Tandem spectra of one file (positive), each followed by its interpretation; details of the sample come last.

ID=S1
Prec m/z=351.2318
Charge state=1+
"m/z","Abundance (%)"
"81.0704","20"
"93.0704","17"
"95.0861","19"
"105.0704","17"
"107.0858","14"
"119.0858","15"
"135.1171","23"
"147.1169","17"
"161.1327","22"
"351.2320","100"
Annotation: The ion is C24H31O2+. Estimated probability 1.00. It comes off at 477 s.
Annotated peaks: 81.0704: C6H9+; 93.0704: C7H9+; 95.0861: C7H11+; 105.0704: C8H9+; 107.0858: C8H11+; 119.0858: C9H11+; 135.1171: C10H15+; 147.1169: C11H15+; 161.1327: C12H17+; 351.2320: C24H31O2+ (precursor)

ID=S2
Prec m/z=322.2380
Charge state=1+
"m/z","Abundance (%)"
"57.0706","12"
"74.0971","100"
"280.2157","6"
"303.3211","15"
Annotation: The ion is C19H32NO3+. Estimated probability 0.98. It comes off at 487 s.
Annotated peaks: 57.0706: C4H9+; 74.0971: C4H12N+

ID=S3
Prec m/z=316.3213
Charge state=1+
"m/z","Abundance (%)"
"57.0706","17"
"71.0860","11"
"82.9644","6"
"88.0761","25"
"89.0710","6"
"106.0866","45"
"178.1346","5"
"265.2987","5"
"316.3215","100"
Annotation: The ion is C19H42NO2+. Estimated probability 1.00. It comes off at 516 s.
Annotated peaks: 57.0706: C4H9+; 71.0860: C5H11+; 316.3215: C19H42NO2+ (precursor)

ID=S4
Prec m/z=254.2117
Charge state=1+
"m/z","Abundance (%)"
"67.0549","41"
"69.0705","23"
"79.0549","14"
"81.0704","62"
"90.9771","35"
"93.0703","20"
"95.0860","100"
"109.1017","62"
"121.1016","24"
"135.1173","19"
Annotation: The ion is C15H28NO2+. Estimated probability 1.00. It comes off at 522 s.
Annotated peaks: 67.0549: C5H7+; 69.0705: C5H9+; 79.0549: C6H7+; 81.0704: C6H9+; 93.0703: C7H9+; 95.0860: C7H11+; 109.1017: C8H13+; 121.1016: C9H13+; 135.1173: C10H15+

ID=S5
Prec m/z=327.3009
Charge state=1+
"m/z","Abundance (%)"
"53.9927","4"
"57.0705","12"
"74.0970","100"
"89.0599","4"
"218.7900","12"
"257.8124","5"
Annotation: The ion is C19H39N2O2+. Estimated probability 0.99. It comes off at 522 s.
Annotated peaks: 57.0705: C4H9+; 74.0970: C4H12N+
Structure candidates for C19H38N2O2 [M+H]+, most likely first: N,N,N',N'-tetraethylundecanediamide, CCN(CC)C(=O)CCCCCCCCCC(=O)N(CC)CC (16%); other (84%)

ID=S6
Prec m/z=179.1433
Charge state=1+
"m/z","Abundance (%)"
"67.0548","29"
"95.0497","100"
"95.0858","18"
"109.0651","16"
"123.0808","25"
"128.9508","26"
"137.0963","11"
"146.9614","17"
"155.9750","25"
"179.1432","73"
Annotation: The ion is C12H19O+. Estimated probability 1.00. It comes off at 531 s.
Annotated peaks: 67.0548: C5H7+; 95.0497: C6H7O+ (loss of C6H12); 95.0858: C7H11+ (loss of C5H8O); 109.0651: C7H9O+ (loss of C5H10); 123.0808: C8H11O+ (loss of C4H8); 137.0963: C9H13O+ (loss of C3H6); 179.1432: C12H19O+ (precursor)
Structure candidates for C12H18O [M+H]+, most likely first: CCCCCCCC1=CC=CC1=O (in silico) (7%); 3a,7,7-trimethyl-4,5,6,7a-tetrahydroinden-1-one, CC1(C)CCCC2(C)C=CC(=O)C12 (3%); other (90%)

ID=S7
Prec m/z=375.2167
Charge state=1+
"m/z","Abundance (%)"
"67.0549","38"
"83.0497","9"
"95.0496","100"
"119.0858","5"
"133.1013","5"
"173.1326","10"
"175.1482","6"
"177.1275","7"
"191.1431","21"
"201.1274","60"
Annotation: The ion is C22H31O5+. Estimated probability 1.00. It comes off at 551 s.
Annotated peaks: 67.0549: C5H7+; 83.0497: C5H7O+; 95.0496: C6H7O+; 119.0858: C9H11+; 133.1013: C10H13+; 173.1326: C13H17+; 175.1482: C13H19+; 177.1275: C12H17O+; 191.1431: C13H19O+; 201.1274: C14H17O+

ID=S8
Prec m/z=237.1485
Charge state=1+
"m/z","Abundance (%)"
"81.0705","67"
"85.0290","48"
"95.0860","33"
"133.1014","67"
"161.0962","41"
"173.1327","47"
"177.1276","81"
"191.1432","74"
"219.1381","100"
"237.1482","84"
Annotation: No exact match. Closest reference: Dihydroartemisinin, CC1CCC2C(C)C(O)OC3OC4(C)CCC1C32OO4 ([M+H-2H2O]+ 249.1485), shifted by -12.0000 (-C). Ion formula C14H21O3+. The formula is firmer than the structure. It comes off at 553 s.
Annotated peaks: 81.0705: C6H9+; 95.0860: C7H11+; 133.1014: C10H13+; 161.0962: C11H13O+ (loss of C3H8O2); 173.1327: C13H17+ (loss of CH2O2 + H2O); 177.1276: C12H17O+ (loss of C2H4O2); 191.1432: C13H19O+ (loss of CH2O2); 219.1381: C14H19O2+ (loss of H2O); 237.1482: C14H21O3+ (precursor)

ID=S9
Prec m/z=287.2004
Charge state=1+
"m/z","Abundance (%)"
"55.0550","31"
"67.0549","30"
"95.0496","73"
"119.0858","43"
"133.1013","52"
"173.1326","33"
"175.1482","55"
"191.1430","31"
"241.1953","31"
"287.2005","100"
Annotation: The ion is C19H27O2+. Estimated probability 0.99. It comes off at 553 s.
Annotated peaks: 55.0550: C4H7+; 67.0549: C5H7+; 95.0496: C6H7O+; 119.0858: C9H11+; 133.1013: C10H13+; 173.1326: C13H17+; 175.1482: C13H19+; 191.1430: C13H19O+ (loss of C6H8O); 241.1953: C18H25+ (loss of CH2O2); 287.2005: C19H27O2+ (precursor)
Structure candidates for C19H28O3 [M+H-H2O]+, most likely first: CCCCC1=C(C)C(O)(C=CC(C)=CC=O)C(C)(C)CC1=O (10%); other (90%)

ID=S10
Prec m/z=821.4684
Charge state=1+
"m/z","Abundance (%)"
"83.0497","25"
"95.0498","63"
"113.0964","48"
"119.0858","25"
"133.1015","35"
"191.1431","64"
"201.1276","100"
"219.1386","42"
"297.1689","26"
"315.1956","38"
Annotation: The ion is C44H69O14+. Estimated probability 1.00. It comes off at 554 s.
Annotated peaks: 83.0497: C5H7O+; 95.0498: C6H7O+; 113.0964: C7H13O+; 119.0858: C9H11+; 133.1015: C10H13+; 191.1431: C13H19O+; 201.1276: C14H17O+; 219.1386: C14H19O2+; 315.1956: C20H27O3+
Structure candidates for C22H34O7 [2M+H]+, most likely first: Forskolin, C=CC1(C)CC(=O)C2(O)C(C)(O1)C(OC(C)=O)C(O)C1C(C)(C)CCC(O)C12C (30%); Isoforskolin, C=CC1(C)CC(=O)C2(O)C(C)(O1)C(O)C(OC(C)=O)C1C(C)(C)CCC(O)C12C (19%); C=CC1(C)CC(=O)C2(O1)C(C)(O)C(OC(C)=O)C(O)C1C(C)(C)CCC(O)C12C (5%); other (46%)

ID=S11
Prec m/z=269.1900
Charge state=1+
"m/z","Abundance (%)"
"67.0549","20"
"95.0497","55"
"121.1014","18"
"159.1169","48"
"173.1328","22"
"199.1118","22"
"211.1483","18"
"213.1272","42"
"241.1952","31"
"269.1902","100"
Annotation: The ion is C19H25O+. Estimated probability 1.00. It comes off at 554 s.
Annotated peaks: 67.0549: C5H7+; 95.0497: C6H7O+; 121.1014: C9H13+; 159.1169: C12H15+; 173.1328: C13H17+ (loss of C6H8O); 199.1118: C14H15O+ (loss of C5H10); 211.1483: C16H19+ (loss of C3H6O); 213.1272: C15H17O+ (loss of C4H8); 241.1952: C18H25+ (loss of CO); 269.1902: C19H25O+ (precursor)

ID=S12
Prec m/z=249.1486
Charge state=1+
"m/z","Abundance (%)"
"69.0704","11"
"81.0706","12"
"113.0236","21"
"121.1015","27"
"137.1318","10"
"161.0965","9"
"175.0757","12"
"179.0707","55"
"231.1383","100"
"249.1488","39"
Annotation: Ion C15H21O3+, likely [M+H]+ of C15H20O3; structure open. Estimated probability 0.75. It comes off at 559 s.
Annotated peaks: 69.0704: C5H9+; 81.0706: C6H9+; 113.0236: C5H5O3+; 121.1015: C9H13+; 137.1318: C10H17+; 161.0965: C11H13O+ (loss of C4H8O2); 175.0757: C11H11O2+ (loss of C4H10O); 179.0707: C10H11O3+ (loss of C5H10); 231.1383: C15H19O2+ (loss of H2O); 249.1488: C15H21O3+ (precursor)

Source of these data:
MS platform: Q Exactive HF
Preparation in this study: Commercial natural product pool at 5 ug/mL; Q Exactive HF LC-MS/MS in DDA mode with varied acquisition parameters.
Sample metadata: method: DDA, isolation window setting 1; dose: 5 ug/mL; material: commercial natural products pool
Data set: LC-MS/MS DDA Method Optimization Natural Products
